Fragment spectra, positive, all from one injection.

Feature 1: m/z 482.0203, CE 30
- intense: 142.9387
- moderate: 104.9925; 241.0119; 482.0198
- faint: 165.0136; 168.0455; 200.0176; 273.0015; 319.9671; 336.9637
Not annotated. RT = 457 s

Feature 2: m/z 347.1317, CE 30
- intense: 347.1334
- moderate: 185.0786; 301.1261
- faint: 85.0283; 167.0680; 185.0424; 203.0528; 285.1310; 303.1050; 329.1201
Ion C13H24NaO9+, likely [M+Na]+ of C13H24O9; structure open. RT = 458 s.
Annotated peaks: m/z 167.0680 C7H12NaO3+; m/z 185.0424 C6H10NaO5+; m/z 185.0786 C7H14NaO4+; m/z 203.0528 C6H12NaO6+; m/z 285.1310 C12H22NaO6+; m/z 301.1261 C12H22NaO7+; m/z 303.1050 C11H20NaO8+; m/z 347.1334 C13H24NaO9+ (precursor)
Possible structures for C13H24O9 [M+Na]+ (probability): 0.11 O=C(O)C(O)CCCCCOC1OC(CO)C(O)C(O)C1O (in silico); 0.89 other

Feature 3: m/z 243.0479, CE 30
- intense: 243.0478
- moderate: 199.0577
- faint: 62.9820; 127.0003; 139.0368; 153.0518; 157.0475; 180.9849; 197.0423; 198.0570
Ion C8H12NaO7+, likely [M+Na]+ of C8H12O7; structure open. RT = 458 s.
Annotated peaks: m/z 127.0003 C3H4NaO4+; m/z 139.0368 C5H8NaO3+; m/z 153.0518 C6H10NaO3+; m/z 157.0475 C5H10NaO4+; m/z 197.0423 C7H10NaO5+; m/z 199.0577 C7H12NaO5+; m/z 243.0478 C8H12NaO7+ (precursor)

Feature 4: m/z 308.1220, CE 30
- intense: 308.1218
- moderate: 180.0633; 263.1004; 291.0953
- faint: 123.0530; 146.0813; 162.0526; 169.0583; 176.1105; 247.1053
Ion C12H19N3NaO5+, likely [M+Na]+ of C12H19N3O5; structure open. Likely class: Carboxylic acids and derivatives. RT = 459 s.
Annotated peaks: m/z 123.0530 C4H8N2NaO+; m/z 146.0813 C6H12NO3+; m/z 162.0526 C7H9NNaO2+; m/z 169.0583 C5H10N2NaO3+; m/z 180.0633 C7H11NNaO3+; m/z 247.1053 C11H16N2NaO3+; m/z 263.1004 C11H16N2NaO4+; m/z 291.0953 C12H16N2NaO5+; m/z 308.1218 C12H19N3NaO5+ (precursor)
Possible structures for C12H19N3O5 [M+Na]+ (probability): 0.20 CC(=O)N1CCCC1C(=O)NC(CCC(N)=O)C(=O)O (in silico); 0.80 other

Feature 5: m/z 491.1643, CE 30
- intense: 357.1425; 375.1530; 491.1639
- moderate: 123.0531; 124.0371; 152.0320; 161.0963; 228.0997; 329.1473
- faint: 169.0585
Ion C21H28N2NaO10+, likely [M+Na]+ of C21H28N2O10; structure open. Likely class: Carboxylic acids and derivatives. RT = 462 s.
Annotated peaks: m/z 123.0531 C4H8N2NaO+; m/z 124.0371 C4H7NNaO2+; m/z 152.0320 C5H7NNaO3+; m/z 161.0963 C11H13O+; m/z 169.0585 C5H10N2NaO3+; m/z 228.0997 C12H15NNaO2+; m/z 329.1473 C16H22N2NaO4+; m/z 357.1425 C17H22N2NaO5+; m/z 375.1530 C17H24N2NaO6+; m/z 491.1639 C21H28N2NaO10+ (precursor)

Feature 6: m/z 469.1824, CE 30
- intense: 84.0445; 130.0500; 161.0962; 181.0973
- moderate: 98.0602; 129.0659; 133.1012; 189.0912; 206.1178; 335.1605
Ion C21H29N2O10+, likely [M+H]+ of C21H28N2O10; structure open. RT = 462 s.
Annotated peaks: m/z 84.0445 C4H6NO+; m/z 98.0602 C5H8NO+; m/z 129.0659 C5H9N2O2+; m/z 130.0500 C5H8NO3+; m/z 133.1012 C10H13+; m/z 161.0962 C11H13O+; m/z 181.0973 C9H13N2O2+; m/z 189.0912 C12H13O2+; m/z 206.1178 C12H16NO2+; m/z 335.1605 C17H23N2O5+

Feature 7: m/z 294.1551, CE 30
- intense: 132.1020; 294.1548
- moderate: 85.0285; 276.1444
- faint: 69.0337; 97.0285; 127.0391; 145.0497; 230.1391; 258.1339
Ion C12H24NO7+, likely [M+H]+ of C12H23NO7; structure open. RT = 462 s.
Annotated peaks: m/z 69.0337 C4H5O+; m/z 85.0285 C4H5O2+; m/z 97.0285 C5H5O2+; m/z 127.0391 C6H7O3+; m/z 132.1020 C6H14NO2+; m/z 145.0497 C6H9O4+; m/z 230.1391 C11H20NO4+; m/z 258.1339 C12H20NO5+; m/z 276.1444 C12H22NO6+; m/z 294.1548 C12H24NO7+ (precursor)

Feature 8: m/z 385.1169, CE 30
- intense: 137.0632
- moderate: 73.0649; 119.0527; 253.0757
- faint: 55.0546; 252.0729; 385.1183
The ion is C14H25O10S+. Another ion of the same compound would help confirm this. RT = 462 s.
Annotated peaks: m/z 55.0546 C4H7+; m/z 73.0649 C4H9O+; m/z 119.0527 C5H11OS+; m/z 137.0632 C5H13O2S+; m/z 385.1183 C14H25O10S+ (precursor)

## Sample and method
Sample origin: Arabidopsis thaliana
Mass spectrometer: Thermo Q Exactive HF hybrid Orbitrap
Material: plant tissue
Method: HILIC amide, positive mode
Project: Arabidopsis Nit1 knockout metabolomics
Repository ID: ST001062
